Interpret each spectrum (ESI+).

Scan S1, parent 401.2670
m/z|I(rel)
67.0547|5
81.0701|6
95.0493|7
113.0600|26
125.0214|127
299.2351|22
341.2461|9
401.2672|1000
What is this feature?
Likely formula C23H38O4 ([M+Na]+, ion C23H38NaO4+). Estimated probability 0.91. Retention 389 s.
Annotated peaks: 67.0547 = C5H7+ | 81.0701 = C6H9+ | 95.0493 = C6H7O+ | 113.0600 = C6H9O2+ | 125.0214 = C4H6NaO3+ | 299.2351 = C19H32NaO+ (loss of C4H6O3) | 341.2461 = C21H34NaO2+ (loss of C2H4O2) | 401.2672 = C23H38NaO4+ precursor
Candidates for C23H38O4 [M+Na]+, with the chance of each: Persenone A, CCCCCC=CCC=CCCCCCC=CC(=O)CC(O)COC(C)=O 12% | other 88%

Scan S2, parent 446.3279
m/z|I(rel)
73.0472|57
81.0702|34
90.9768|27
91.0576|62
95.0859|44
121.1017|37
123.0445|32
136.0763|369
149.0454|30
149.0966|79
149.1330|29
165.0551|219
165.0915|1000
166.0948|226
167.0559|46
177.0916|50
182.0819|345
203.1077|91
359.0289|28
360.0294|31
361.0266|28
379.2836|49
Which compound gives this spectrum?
C27H43NO4, [M+H]+: FA 18:1 amide of tyrosine or an isomer (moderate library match). Retention 380 s.
Annotated peaks: 81.0702 = C6H9+ | 95.0859 = C7H11+ | 121.1017 = C9H13+ | 123.0445 = C7H7O2+ | 136.0763 = C8H10NO+ | 149.0966 = C10H13O+ | 149.1330 = C11H17+ | 165.0551 = C9H9O3+ | 165.0915 = C10H13O2+ | 182.0819 = C9H12NO3+

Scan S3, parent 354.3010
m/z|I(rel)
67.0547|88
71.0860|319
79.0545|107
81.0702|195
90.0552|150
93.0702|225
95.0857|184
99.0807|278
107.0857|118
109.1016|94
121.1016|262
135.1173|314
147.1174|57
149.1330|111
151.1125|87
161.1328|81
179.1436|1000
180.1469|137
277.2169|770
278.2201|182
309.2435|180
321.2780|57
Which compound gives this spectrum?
Ion formula C21H40NO3+; adduct and structure open. Estimated probability 1.00. Retention 378 s.
Annotated peaks: 67.0547 = C5H7+ | 71.0860 = C5H11+ | 79.0545 = C6H7+ | 81.0702 = C6H9+ | 93.0702 = C7H9+ | 95.0857 = C7H11+ | 99.0807 = C6H11O+ | 107.0857 = C8H11+ | 109.1016 = C8H13+ | 121.1016 = C9H13+ | 135.1173 = C10H15+ | 147.1174 = C11H15+ | 149.1330 = C11H17+ | 151.1125 = C10H15O+ | 161.1328 = C12H17+ (loss of C9H23NO3) | 179.1436 = C12H19O+ (loss of C9H21NO2) | 277.2169 = C18H29O2+ (loss of C3H11NO) | 309.2435 = C19H33O3+ (loss of C2H7N)

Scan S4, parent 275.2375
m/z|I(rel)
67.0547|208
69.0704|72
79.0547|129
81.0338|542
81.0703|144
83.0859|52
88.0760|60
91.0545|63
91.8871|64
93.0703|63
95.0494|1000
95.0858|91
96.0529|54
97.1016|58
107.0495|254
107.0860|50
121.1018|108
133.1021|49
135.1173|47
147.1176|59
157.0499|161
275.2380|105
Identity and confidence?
Ion formula C19H31O+; adduct and structure open. Estimated probability 0.99. Retention 383 s.
Annotated peaks: 67.0547 = C5H7+ | 69.0704 = C5H9+ | 79.0547 = C6H7+ (loss of C13H24O) | 81.0338 = C5H5O+ (loss of C14H26) | 81.0703 = C6H9+ (loss of C13H22O) | 83.0859 = C6H11+ (loss of C13H20O) | 91.0545 = C7H7+ (loss of C12H24O) | 93.0703 = C7H9+ (loss of C12H22O) | 95.0494 = C6H7O+ (loss of C13H24) | 95.0858 = C7H11+ (loss of C12H20O) | 97.1016 = C7H13+ (loss of C12H18O) | 107.0495 = C7H7O+ (loss of C12H24) | 107.0860 = C8H11+ (loss of C11H20O) | 121.1018 = C9H13+ (loss of C10H18O) | 133.1021 = C10H13+ (loss of C9H18O) | 135.1173 = C10H15+ (loss of C9H16O) | 147.1176 = C11H15+ (loss of C8H16O) | 275.2380 = C19H31O+ precursor

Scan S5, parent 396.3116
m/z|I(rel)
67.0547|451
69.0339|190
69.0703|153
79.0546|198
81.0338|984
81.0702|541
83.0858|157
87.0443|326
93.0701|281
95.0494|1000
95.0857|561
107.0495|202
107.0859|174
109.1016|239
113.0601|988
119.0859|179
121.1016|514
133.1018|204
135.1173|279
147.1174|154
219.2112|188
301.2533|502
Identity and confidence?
Ion formula C23H42NO4+; adduct and structure open. Estimated probability 0.99. Retention 390 s.
Annotated peaks: 67.0547 = C5H7+ | 69.0339 = C4H5O+ | 69.0703 = C5H9+ | 79.0546 = C6H7+ | 81.0338 = C5H5O+ | 81.0702 = C6H9+ | 83.0858 = C6H11+ | 87.0443 = C4H7O2+ | 93.0701 = C7H9+ | 95.0494 = C6H7O+ | 95.0857 = C7H11+ | 107.0495 = C7H7O+ | 107.0859 = C8H11+ | 109.1016 = C8H13+ | 113.0601 = C6H9O2+ | 119.0859 = C9H11+ | 121.1016 = C9H13+ | 133.1018 = C10H13+ | 135.1173 = C10H15+ | 147.1174 = C11H15+ | 219.2112 = C16H27+ (loss of C7H15NO4) | 301.2533 = C21H33O+ (loss of C2H9NO3)

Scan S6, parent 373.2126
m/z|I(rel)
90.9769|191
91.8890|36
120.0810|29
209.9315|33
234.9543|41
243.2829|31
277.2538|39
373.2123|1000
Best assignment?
Unknown. Retention 391 s.

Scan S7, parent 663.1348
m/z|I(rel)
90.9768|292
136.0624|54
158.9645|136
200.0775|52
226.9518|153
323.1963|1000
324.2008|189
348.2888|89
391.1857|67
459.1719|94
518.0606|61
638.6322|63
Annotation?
Unknown. Retention 380 s.

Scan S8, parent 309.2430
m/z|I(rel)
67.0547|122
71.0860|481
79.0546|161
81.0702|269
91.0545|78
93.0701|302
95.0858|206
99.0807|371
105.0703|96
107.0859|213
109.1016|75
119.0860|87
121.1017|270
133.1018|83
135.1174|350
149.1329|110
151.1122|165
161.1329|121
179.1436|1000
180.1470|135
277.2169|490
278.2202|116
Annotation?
Ion formula C19H33O3+; adduct and structure open. Class: Fatty Acyls. Estimated probability 1.00. Retention 379 s.
Annotated peaks: 67.0547 = C5H7+ | 71.0860 = C5H11+ | 79.0546 = C6H7+ | 81.0702 = C6H9+ | 91.0545 = C7H7+ | 93.0701 = C7H9+ | 95.0858 = C7H11+ | 99.0807 = C6H11O+ | 105.0703 = C8H9+ | 107.0859 = C8H11+ | 109.1016 = C8H13+ | 119.0860 = C9H11+ (loss of C10H22O3) | 121.1017 = C9H13+ (loss of C10H20O3) | 133.1018 = C10H13+ (loss of C9H20O3) | 135.1174 = C10H15+ (loss of C9H18O3) | 149.1329 = C11H17+ (loss of C8H16O3) | 151.1122 = C10H15O+ (loss of C9H18O2) | 161.1329 = C12H17+ (loss of C7H16O3) | 179.1436 = C12H19O+ (loss of C7H14O2) | 277.2169 = C18H29O2+ (loss of CH4O)

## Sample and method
Species: Homo sapiens
Acquired on: Q Exactive
Method: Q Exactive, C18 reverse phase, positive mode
Material: feces
Treatment: omnivore diet
Material form: aqueous
Extract: methanol-water (1:1)
Title: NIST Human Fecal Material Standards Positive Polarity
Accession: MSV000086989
